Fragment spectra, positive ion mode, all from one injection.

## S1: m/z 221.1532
57.071 (94%) C4H9+ / 69.070 (18%) C5H9+ / 83.086 (30%) C6H11+ / 107.086 (22%) C8H11+ / 109.101 (43%) C8H13+ / 111.081 (76%) C7H11O+ / 121.065 (37%) C8H9O+ / 137.096 (72%) C9H13O+ (loss of C5H8O) / 153.091 (46%) C9H13O2+ (loss of C5H8) / 161.096 (33%) C11H13O+ (loss of C3H8O) / 165.091 (53%) C10H13O2+ (loss of C4H8) / 175.148 (54%) C13H19+ (loss of CH2O2) / 193.159 (100%) C13H21O+ (loss of CO) / 221.153 (36%) C14H21O2+ (precursor)
Which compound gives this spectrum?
Ion formula C14H21O2+; adduct and structure open. tR 2.8 min.

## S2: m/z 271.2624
55.055 (18%) C4H7+ / 57.071 (100%) C4H9+ / 69.071 (35%) C5H9+ / 71.086 (82%) C5H11+ / 81.070 (16%) C6H9+ / 83.086 (34%) C6H11+ / 85.102 (40%) C6H13+ / 89.060 (20%) / 95.086 (19%) C7H11+ / 97.102 (23%) C7H13+ / 103.076 (59%) C5H11O2+ / 117.091 (32%) C6H13O2+ / 229.216 (21%) C14H29O2+ (loss of C3H6) / 271.263 (72%) C17H35O2+ (precursor)
Identity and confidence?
C17H35O2+; most likely C17H34O2 as [M+H]+. No structure assigned. Likely class: Fatty Acyls. tR 2.9 min.
Possible structures for C17H34O2 [M+H]+ (probability): Methyl hexadecanoate, CCCCCCCCCCCCCCCC(=O)OC 38% | something else 62%

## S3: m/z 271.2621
55.055 (15%) C4H7+ / 57.071 (100%) C4H9+ / 69.070 (40%) C5H9+ / 71.086 (79%) C5H11+ / 81.070 (16%) C6H9+ / 83.086 (33%) C6H11+ / 85.102 (41%) C6H13+ / 89.060 (18%) / 95.086 (18%) C7H11+ / 97.102 (22%) C7H13+ / 103.076 (59%) C5H11O2+ / 117.091 (31%) C6H13O2+ / 229.216 (18%) C14H29O2+ (loss of C3H6) / 271.263 (71%) C17H35O2+ (precursor)
What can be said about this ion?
C17H35O2+; most likely C17H34O2 as [M+H]+. No structure assigned. Likely class: Fatty Acyls. tR 2.9 min.
Possible structures for C17H34O2 [M+H]+ (probability): Methyl hexadecanoate, CCCCCCCCCCCCCCCC(=O)OC 38% | something else 62%

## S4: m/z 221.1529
57.071 (100%) C4H9+ / 83.086 (24%) C6H11+ / 107.086 (26%) C8H11+ / 109.101 (45%) C8H13+ / 111.081 (80%) C7H11O+ / 121.065 (39%) C8H9O+ / 133.101 (21%) C10H13+ (loss of C4H8O2) / 137.096 (75%) C9H13O+ (loss of C5H8O) / 153.091 (46%) C9H13O2+ (loss of C5H8) / 161.096 (47%) C11H13O+ (loss of C3H8O) / 165.091 (54%) C10H13O2+ (loss of C4H8) / 175.148 (58%) C13H19+ (loss of CH2O2) / 193.158 (92%) C13H21O+ (loss of CO) / 221.153 (36%) C14H21O2+ (precursor)
Which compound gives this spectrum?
Ion formula C14H21O2+; adduct and structure open. tR 2.9 min.

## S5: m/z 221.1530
57.071 (87%) C4H9+ / 83.086 (31%) C6H11+ / 107.086 (23%) C8H11+ / 109.101 (46%) C8H13+ / 111.081 (75%) C7H11O+ / 121.065 (36%) C8H9O+ / 133.101 (22%) C10H13+ (loss of C4H8O2) / 137.096 (69%) C9H13O+ (loss of C5H8O) / 153.091 (42%) C9H13O2+ (loss of C5H8) / 161.096 (53%) C11H13O+ (loss of C3H8O) / 165.091 (56%) C10H13O2+ (loss of C4H8) / 175.148 (54%) C13H19+ (loss of CH2O2) / 193.159 (100%) C13H21O+ (loss of CO) / 221.153 (31%) C14H21O2+ (precursor)
Which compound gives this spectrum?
Ion formula C14H21O2+; adduct and structure open. tR 2.9 min.

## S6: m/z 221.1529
57.071 (84%) C4H9+ / 83.086 (29%) C6H11+ / 107.086 (23%) C8H11+ / 109.101 (37%) C8H13+ / 111.081 (73%) C7H11O+ / 121.065 (31%) C8H9O+ / 133.101 (17%) C10H13+ (loss of C4H8O2) / 137.096 (73%) C9H13O+ (loss of C5H8O) / 153.091 (43%) C9H13O2+ (loss of C5H8) / 161.096 (42%) C11H13O+ (loss of C3H8O) / 165.091 (53%) C10H13O2+ (loss of C4H8) / 175.148 (51%) C13H19+ (loss of CH2O2) / 193.159 (100%) C13H21O+ (loss of CO) / 221.153 (35%) C14H21O2+ (precursor)
Annotation?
Ion formula C14H21O2+; adduct and structure open. tR 2.9 min.

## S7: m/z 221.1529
57.071 (89%) C4H9+ / 69.070 (19%) C5H9+ / 83.086 (29%) C6H11+ / 107.086 (25%) C8H11+ / 109.101 (45%) C8H13+ / 111.081 (81%) C7H11O+ / 121.065 (41%) C8H9O+ / 137.096 (70%) C9H13O+ (loss of C5H8O) / 153.091 (45%) C9H13O2+ (loss of C5H8) / 161.096 (41%) C11H13O+ (loss of C3H8O) / 165.091 (59%) C10H13O2+ (loss of C4H8) / 175.148 (56%) C13H19+ (loss of CH2O2) / 193.158 (100%) C13H21O+ (loss of CO) / 221.153 (36%) C14H21O2+ (precursor)
What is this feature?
Ion formula C14H21O2+; adduct and structure open. tR 2.9 min.

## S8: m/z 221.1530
57.071 (100%) C4H9+ / 69.070 (19%) C5H9+ / 83.086 (30%) C6H11+ / 107.086 (23%) C8H11+ / 109.101 (43%) C8H13+ / 111.081 (73%) C7H11O+ / 121.065 (36%) C8H9O+ / 137.096 (67%) C9H13O+ (loss of C5H8O) / 153.091 (41%) C9H13O2+ (loss of C5H8) / 161.096 (45%) C11H13O+ (loss of C3H8O) / 165.091 (55%) C10H13O2+ (loss of C4H8) / 175.148 (56%) C13H19+ (loss of CH2O2) / 193.159 (97%) C13H21O+ (loss of CO) / 221.153 (33%) C14H21O2+ (precursor)
Annotation?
Ion formula C14H21O2+; adduct and structure open. tR 3.0 min.

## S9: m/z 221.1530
57.071 (96%) C4H9+ / 83.086 (33%) C6H11+ / 107.086 (26%) C8H11+ / 109.101 (48%) C8H13+ / 111.081 (79%) C7H11O+ / 121.065 (37%) C8H9O+ / 133.101 (19%) C10H13+ (loss of C4H8O2) / 137.096 (70%) C9H13O+ (loss of C5H8O) / 153.091 (43%) C9H13O2+ (loss of C5H8) / 161.096 (49%) C11H13O+ (loss of C3H8O) / 165.091 (53%) C10H13O2+ (loss of C4H8) / 175.148 (57%) C13H19+ (loss of CH2O2) / 193.159 (100%) C13H21O+ (loss of CO) / 221.153 (36%) C14H21O2+ (precursor)
Which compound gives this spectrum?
Ion formula C14H21O2+; adduct and structure open. tR 3.0 min.

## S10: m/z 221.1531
57.071 (93%) C4H9+ / 83.086 (28%) C6H11+ / 90.948 (22%) / 107.086 (23%) C8H11+ / 109.101 (47%) C8H13+ / 111.081 (78%) C7H11O+ / 121.065 (38%) C8H9O+ / 137.096 (70%) C9H13O+ (loss of C5H8O) / 153.091 (43%) C9H13O2+ (loss of C5H8) / 161.096 (58%) C11H13O+ (loss of C3H8O) / 165.091 (56%) C10H13O2+ (loss of C4H8) / 175.148 (56%) C13H19+ (loss of CH2O2) / 193.159 (100%) C13H21O+ (loss of CO) / 221.154 (36%) C14H21O2+ (precursor)
What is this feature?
Ion formula C14H21O2+; adduct and structure open. tR 3.0 min.

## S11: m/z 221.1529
57.071 (96%) C4H9+ / 83.086 (29%) C6H11+ / 107.086 (24%) C8H11+ / 109.101 (45%) C8H13+ / 111.081 (74%) C7H11O+ / 121.065 (32%) C8H9O+ / 133.101 (18%) C10H13+ (loss of C4H8O2) / 137.096 (71%) C9H13O+ (loss of C5H8O) / 153.091 (44%) C9H13O2+ (loss of C5H8) / 161.096 (44%) C11H13O+ (loss of C3H8O) / 165.091 (56%) C10H13O2+ (loss of C4H8) / 175.148 (47%) C13H19+ (loss of CH2O2) / 193.159 (100%) C13H21O+ (loss of CO) / 221.153 (37%) C14H21O2+ (precursor)
What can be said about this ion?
Ion formula C14H21O2+; adduct and structure open. tR 3.0 min.

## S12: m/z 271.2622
55.055 (13%) C4H7+ / 57.071 (100%) C4H9+ / 69.070 (38%) C5H9+ / 71.086 (69%) C5H11+ / 81.070 (14%) C6H9+ / 83.086 (34%) C6H11+ / 85.102 (39%) C6H13+ / 89.060 (17%) / 95.086 (18%) C7H11+ / 97.102 (23%) C7H13+ / 103.076 (55%) C5H11O2+ / 117.091 (28%) C6H13O2+ / 229.216 (18%) C14H29O2+ (loss of C3H6) / 271.263 (78%) C17H35O2+ (precursor)
What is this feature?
C17H35O2+; most likely C17H34O2 as [M+H]+. No structure assigned. tR 3.0 min.
Possible structures for C17H34O2 [M+H]+ (probability): Methyl hexadecanoate, CCCCCCCCCCCCCCCC(=O)OC 38% | something else 62%

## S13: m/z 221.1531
57.071 (96%) C4H9+ / 83.086 (27%) C6H11+ / 107.086 (25%) C8H11+ / 109.101 (41%) C8H13+ / 111.081 (82%) C7H11O+ / 121.065 (39%) C8H9O+ / 133.101 (20%) C10H13+ (loss of C4H8O2) / 137.096 (73%) C9H13O+ (loss of C5H8O) / 153.091 (45%) C9H13O2+ (loss of C5H8) / 161.096 (46%) C11H13O+ (loss of C3H8O) / 165.091 (54%) C10H13O2+ (loss of C4H8) / 175.148 (53%) C13H19+ (loss of CH2O2) / 193.158 (100%) C13H21O+ (loss of CO) / 221.153 (34%) C14H21O2+ (precursor)
Annotation?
Ion formula C14H21O2+; adduct and structure open. tR 3.0 min.

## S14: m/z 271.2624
55.055 (15%) C4H7+ / 57.071 (100%) C4H9+ / 69.070 (32%) C5H9+ / 71.086 (67%) C5H11+ / 81.070 (19%) C6H9+ / 83.086 (31%) C6H11+ / 85.102 (44%) C6H13+ / 89.060 (21%) / 95.086 (16%) C7H11+ / 97.102 (19%) C7H13+ / 103.076 (55%) C5H11O2+ / 117.091 (29%) C6H13O2+ / 229.216 (20%) C14H29O2+ (loss of C3H6) / 271.263 (71%) C17H35O2+ (precursor)
What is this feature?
C17H35O2+; most likely C17H34O2 as [M+H]+. No structure assigned. Likely class: Fatty Acyls. tR 3.0 min.
Possible structures for C17H34O2 [M+H]+ (probability): Methyl hexadecanoate, CCCCCCCCCCCCCCCC(=O)OC 38% | something else 62%

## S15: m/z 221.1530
57.071 (91%) C4H9+ / 83.086 (24%) C6H11+ / 107.086 (23%) C8H11+ / 109.101 (37%) C8H13+ / 111.081 (74%) C7H11O+ / 121.065 (34%) C8H9O+ / 133.101 (23%) C10H13+ (loss of C4H8O2) / 137.096 (73%) C9H13O+ (loss of C5H8O) / 153.091 (42%) C9H13O2+ (loss of C5H8) / 161.096 (61%) C11H13O+ (loss of C3H8O) / 165.091 (51%) C10H13O2+ (loss of C4H8) / 175.148 (50%) C13H19+ (loss of CH2O2) / 193.159 (100%) C13H21O+ (loss of CO) / 221.153 (35%) C14H21O2+ (precursor)
What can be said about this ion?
Ion formula C14H21O2+; adduct and structure open. tR 3.1 min.

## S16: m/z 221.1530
57.071 (83%) C4H9+ / 83.086 (25%) C6H11+ / 107.086 (23%) C8H11+ / 109.101 (40%) C8H13+ / 111.081 (72%) C7H11O+ / 121.065 (37%) C8H9O+ / 133.101 (19%) C10H13+ (loss of C4H8O2) / 137.096 (73%) C9H13O+ (loss of C5H8O) / 153.091 (43%) C9H13O2+ (loss of C5H8) / 161.096 (47%) C11H13O+ (loss of C3H8O) / 165.091 (53%) C10H13O2+ (loss of C4H8) / 175.148 (51%) C13H19+ (loss of CH2O2) / 193.158 (100%) C13H21O+ (loss of CO) / 221.153 (32%) C14H21O2+ (precursor)
Which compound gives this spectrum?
Ion formula C14H21O2+; adduct and structure open. tR 3.1 min.

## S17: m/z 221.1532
57.071 (98%) C4H9+ / 83.086 (30%) C6H11+ / 107.086 (24%) C8H11+ / 109.101 (44%) C8H13+ / 111.081 (78%) C7H11O+ / 121.065 (37%) C8H9O+ / 133.101 (19%) C10H13+ (loss of C4H8O2) / 137.096 (74%) C9H13O+ (loss of C5H8O) / 153.091 (39%) C9H13O2+ (loss of C5H8) / 161.096 (52%) C11H13O+ (loss of C3H8O) / 165.091 (61%) C10H13O2+ (loss of C4H8) / 175.148 (55%) C13H19+ (loss of CH2O2) / 193.159 (100%) C13H21O+ (loss of CO) / 221.153 (33%) C14H21O2+ (precursor)
Identity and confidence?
Ion formula C14H21O2+; adduct and structure open. tR 3.1 min.

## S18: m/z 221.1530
57.071 (94%) C4H9+ / 83.086 (31%) C6H11+ / 107.086 (26%) C8H11+ / 109.101 (49%) C8H13+ / 111.081 (78%) C7H11O+ / 121.065 (34%) C8H9O+ / 133.101 (18%) C10H13+ (loss of C4H8O2) / 137.096 (78%) C9H13O+ (loss of C5H8O) / 153.091 (44%) C9H13O2+ (loss of C5H8) / 161.096 (56%) C11H13O+ (loss of C3H8O) / 165.091 (56%) C10H13O2+ (loss of C4H8) / 175.148 (50%) C13H19+ (loss of CH2O2) / 193.159 (100%) C13H21O+ (loss of CO) / 221.153 (35%) C14H21O2+ (precursor)
What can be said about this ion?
Ion formula C14H21O2+; adduct and structure open. tR 3.1 min.

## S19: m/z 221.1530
57.071 (91%) C4H9+ / 83.086 (29%) C6H11+ / 107.086 (21%) C8H11+ / 109.101 (45%) C8H13+ / 111.081 (85%) C7H11O+ / 121.065 (38%) C8H9O+ / 133.101 (25%) C10H13+ (loss of C4H8O2) / 137.096 (75%) C9H13O+ (loss of C5H8O) / 153.091 (41%) C9H13O2+ (loss of C5H8) / 161.096 (39%) C11H13O+ (loss of C3H8O) / 165.091 (58%) C10H13O2+ (loss of C4H8) / 175.148 (53%) C13H19+ (loss of CH2O2) / 193.159 (100%) C13H21O+ (loss of CO) / 221.153 (33%) C14H21O2+ (precursor)
Best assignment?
Ion formula C14H21O2+; adduct and structure open. tR 3.1 min.

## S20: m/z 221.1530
57.071 (90%) C4H9+ / 83.086 (28%) C6H11+ / 107.086 (22%) C8H11+ / 109.101 (39%) C8H13+ / 111.081 (77%) C7H11O+ / 121.065 (38%) C8H9O+ / 133.101 (19%) C10H13+ (loss of C4H8O2) / 137.096 (75%) C9H13O+ (loss of C5H8O) / 153.091 (38%) C9H13O2+ (loss of C5H8) / 161.096 (52%) C11H13O+ (loss of C3H8O) / 165.091 (57%) C10H13O2+ (loss of C4H8) / 175.148 (51%) C13H19+ (loss of CH2O2) / 193.159 (100%) C13H21O+ (loss of CO) / 221.153 (31%) C14H21O2+ (precursor)
Best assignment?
Ion formula C14H21O2+; adduct and structure open. tR 3.2 min.

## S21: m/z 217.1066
69.070 (57%) C5H9+ / 89.060 (26%) C4H9O2+ / 90.948 (24%) / 111.044 (55%) C6H7O2+ / 111.117 (56%) C8H15+ / 128.951 (34%) / 129.055 (17%) C6H9O3+ (loss of C4H8O2) / 146.961 (23%) / 149.961 (13%) / 155.070 (86%) C8H11O3+ (loss of C2H6O2) / 157.966 (16%) / 173.081 (100%) C8H13O4+ (loss of C2H4O) / 175.976 (16%) / 217.106 (66%) C10H17O5+ (precursor)
Which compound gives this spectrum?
C10H17O5+; most likely C10H16O5 as [M+H]+. No structure assigned. tR 3.2 min.
Possible structures (probability): Lactone G (AA-DEG), O=C1CCCCC(=O)OCCOCCO1 as [M+H]+ 30% | bis(2-hydroxyethyl) hexanedioate, O=C(CCCCC(=O)OCCO)OCCO as [M+H-H2O]+ 10% | 6-[2-(2-hydroxyethoxy)ethoxy]-6-oxohexanoic acid, O=C(O)CCCCC(=O)OCCOCCO as [M+H-H2O]+ 3% | something else 57%

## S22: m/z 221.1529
57.071 (84%) C4H9+ / 83.086 (26%) C6H11+ / 107.086 (25%) C8H11+ / 109.101 (41%) C8H13+ / 111.081 (83%) C7H11O+ / 121.065 (36%) C8H9O+ / 133.101 (19%) C10H13+ (loss of C4H8O2) / 137.096 (72%) C9H13O+ (loss of C5H8O) / 153.091 (40%) C9H13O2+ (loss of C5H8) / 161.096 (37%) C11H13O+ (loss of C3H8O) / 165.091 (58%) C10H13O2+ (loss of C4H8) / 175.148 (53%) C13H19+ (loss of CH2O2) / 193.159 (100%) C13H21O+ (loss of CO) / 221.153 (35%) C14H21O2+ (precursor)
Best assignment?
Ion formula C14H21O2+; adduct and structure open. tR 3.2 min.

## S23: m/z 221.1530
57.071 (86%) C4H9+ / 83.086 (28%) C6H11+ / 107.086 (23%) C8H11+ / 109.101 (44%) C8H13+ / 111.081 (77%) C7H11O+ / 121.065 (35%) C8H9O+ / 133.101 (21%) C10H13+ (loss of C4H8O2) / 137.096 (69%) C9H13O+ (loss of C5H8O) / 153.091 (48%) C9H13O2+ (loss of C5H8) / 161.096 (37%) C11H13O+ (loss of C3H8O) / 165.091 (54%) C10H13O2+ (loss of C4H8) / 175.148 (52%) C13H19+ (loss of CH2O2) / 193.159 (100%) C13H21O+ (loss of CO) / 221.153 (33%) C14H21O2+ (precursor)
Identity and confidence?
Ion formula C14H21O2+; adduct and structure open. tR 3.2 min.

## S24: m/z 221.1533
57.071 (89%) C4H9+ / 83.086 (25%) C6H11+ / 107.086 (23%) C8H11+ / 109.101 (40%) C8H13+ / 111.081 (77%) C7H11O+ / 121.065 (30%) C8H9O+ / 133.101 (20%) C10H13+ (loss of C4H8O2) / 137.096 (69%) C9H13O+ (loss of C5H8O) / 153.091 (39%) C9H13O2+ (loss of C5H8) / 161.096 (35%) C11H13O+ (loss of C3H8O) / 165.091 (50%) C10H13O2+ (loss of C4H8) / 175.148 (52%) C13H19+ (loss of CH2O2) / 193.159 (100%) C13H21O+ (loss of CO) / 221.153 (31%) C14H21O2+ (precursor)
What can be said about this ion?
Ion formula C14H21O2+; adduct and structure open. tR 3.2 min.

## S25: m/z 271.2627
55.055 (14%) C4H7+ / 57.071 (100%) C4H9+ / 69.070 (36%) C5H9+ / 71.086 (81%) C5H11+ / 81.070 (16%) C6H9+ / 83.086 (36%) C6H11+ / 85.102 (42%) C6H13+ / 89.060 (18%) / 95.086 (19%) C7H11+ / 97.102 (20%) C7H13+ / 103.076 (57%) C5H11O2+ / 117.091 (32%) C6H13O2+ / 229.216 (15%) C14H29O2+ (loss of C3H6) / 271.263 (80%) C17H35O2+ (precursor)
Annotation?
C17H35O2+; most likely C17H34O2 as [M+H]+. No structure assigned. Likely class: Fatty Acyls. tR 3.2 min.
Possible structures for C17H34O2 [M+H]+ (probability): Methyl hexadecanoate, CCCCCCCCCCCCCCCC(=O)OC 38% | something else 62%

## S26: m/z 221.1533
57.071 (91%) C4H9+ / 83.086 (30%) C6H11+ / 107.086 (19%) C8H11+ / 109.101 (43%) C8H13+ / 111.081 (82%) C7H11O+ / 121.065 (36%) C8H9O+ / 133.101 (20%) C10H13+ (loss of C4H8O2) / 137.096 (75%) C9H13O+ (loss of C5H8O) / 153.091 (46%) C9H13O2+ (loss of C5H8) / 161.096 (39%) C11H13O+ (loss of C3H8O) / 165.091 (52%) C10H13O2+ (loss of C4H8) / 175.148 (51%) C13H19+ (loss of CH2O2) / 193.159 (100%) C13H21O+ (loss of CO) / 221.153 (30%) C14H21O2+ (precursor)
Annotation?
Ion formula C14H21O2+; adduct and structure open. tR 3.2 min.

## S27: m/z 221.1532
57.071 (97%) C4H9+ / 83.086 (30%) C6H11+ / 107.086 (23%) C8H11+ / 109.101 (45%) C8H13+ / 111.081 (79%) C7H11O+ / 121.065 (36%) C8H9O+ / 137.096 (75%) C9H13O+ (loss of C5H8O) / 148.989 (27%) / 153.091 (44%) C9H13O2+ (loss of C5H8) / 161.096 (40%) C11H13O+ (loss of C3H8O) / 165.091 (60%) C10H13O2+ (loss of C4H8) / 175.148 (58%) C13H19+ (loss of CH2O2) / 193.159 (100%) C13H21O+ (loss of CO) / 221.153 (35%) C14H21O2+ (precursor)
What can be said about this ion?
Ion formula C14H21O2+; adduct and structure open. tR 3.3 min.

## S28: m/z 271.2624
55.055 (16%) C4H7+ / 57.071 (100%) C4H9+ / 69.070 (36%) C5H9+ / 71.086 (75%) C5H11+ / 81.070 (18%) C6H9+ / 83.086 (32%) C6H11+ / 85.102 (42%) C6H13+ / 89.060 (18%) / 97.102 (21%) C7H13+ / 103.076 (53%) C5H11O2+ / 117.091 (30%) C6H13O2+ / 136.050 (65%) / 229.216 (18%) / 271.263 (68%) C17H35O2+ (precursor)
What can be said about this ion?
C17H35O2+; most likely C17H34O2 as [M+H]+. No structure assigned. tR 3.3 min.

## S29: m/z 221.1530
57.071 (95%) C4H9+ / 83.086 (33%) C6H11+ / 109.101 (43%) C8H13+ / 111.081 (84%) C7H11O+ / 121.065 (38%) C8H9O+ / 137.096 (73%) C9H13O+ (loss of C5H8O) / 153.091 (42%) C9H13O2+ (loss of C5H8) / 157.966 (34%) / 161.096 (54%) C11H13O+ (loss of C3H8O) / 165.091 (51%) C10H13O2+ (loss of C4H8) / 175.148 (48%) C13H19+ (loss of CH2O2) / 175.976 (33%) / 193.158 (100%) C13H21O+ (loss of CO) / 221.153 (35%) C14H21O2+ (precursor)
Best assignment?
Ion formula C14H21O2+; adduct and structure open. tR 3.3 min.

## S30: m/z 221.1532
57.071 (78%) C4H9+ / 83.086 (28%) C6H11+ / 107.086 (19%) C8H11+ / 109.101 (37%) C8H13+ / 111.081 (76%) C7H11O+ / 121.065 (37%) C8H9O+ / 133.101 (19%) C10H13+ (loss of C4H8O2) / 137.096 (64%) C9H13O+ (loss of C5H8O) / 153.091 (40%) C9H13O2+ (loss of C5H8) / 161.096 (45%) C11H13O+ (loss of C3H8O) / 165.091 (53%) C10H13O2+ (loss of C4H8) / 175.148 (50%) C13H19+ (loss of CH2O2) / 193.159 (100%) C13H21O+ (loss of CO) / 221.153 (33%) C14H21O2+ (precursor)
Best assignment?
Ion formula C14H21O2+; adduct and structure open. tR 3.3 min.

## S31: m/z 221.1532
57.071 (87%) C4H9+ / 69.070 (20%) C5H9+ / 83.086 (27%) C6H11+ / 107.086 (20%) C8H11+ / 109.101 (43%) C8H13+ / 111.081 (70%) C7H11O+ / 121.065 (33%) C8H9O+ / 137.096 (68%) C9H13O+ (loss of C5H8O) / 153.091 (39%) C9H13O2+ (loss of C5H8) / 161.096 (46%) C11H13O+ (loss of C3H8O) / 165.091 (51%) C10H13O2+ (loss of C4H8) / 175.148 (52%) C13H19+ (loss of CH2O2) / 193.159 (100%) C13H21O+ (loss of CO) / 221.153 (31%) C14H21O2+ (precursor)
What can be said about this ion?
Ion formula C14H21O2+; adduct and structure open. tR 3.3 min.

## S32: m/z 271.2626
57.071 (100%) C4H9+ / 69.070 (37%) C5H9+ / 71.086 (74%) C5H11+ / 81.070 (18%) C6H9+ / 83.086 (33%) C6H11+ / 85.102 (40%) C6H13+ / 89.060 (17%) / 95.086 (18%) C7H11+ / 97.102 (22%) C7H13+ / 103.076 (57%) C5H11O2+ / 117.091 (32%) C6H13O2+ / 136.051 (21%) / 229.216 (17%) C14H29O2+ (loss of C3H6) / 271.263 (77%) C17H35O2+ (precursor)
What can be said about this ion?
C17H35O2+; most likely C17H34O2 as [M+H]+. No structure assigned. tR 3.3 min.
Possible structures for C17H34O2 [M+H]+ (probability): Methyl hexadecanoate, CCCCCCCCCCCCCCCC(=O)OC 38% | something else 62%

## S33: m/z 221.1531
57.071 (94%) C4H9+ / 83.086 (31%) C6H11+ / 107.086 (23%) C8H11+ / 109.101 (41%) C8H13+ / 111.081 (81%) C7H11O+ / 121.065 (35%) C8H9O+ / 133.101 (25%) C10H13+ (loss of C4H8O2) / 137.096 (79%) C9H13O+ (loss of C5H8O) / 153.091 (46%) C9H13O2+ (loss of C5H8) / 161.096 (42%) C11H13O+ (loss of C3H8O) / 165.091 (53%) C10H13O2+ (loss of C4H8) / 175.148 (54%) C13H19+ (loss of CH2O2) / 193.159 (100%) C13H21O+ (loss of CO) / 221.153 (38%) C14H21O2+ (precursor)
What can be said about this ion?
Ion formula C14H21O2+; adduct and structure open. tR 3.3 min.

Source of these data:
Source given for the study: environmental samples
Method: carboxylic derivatization
Data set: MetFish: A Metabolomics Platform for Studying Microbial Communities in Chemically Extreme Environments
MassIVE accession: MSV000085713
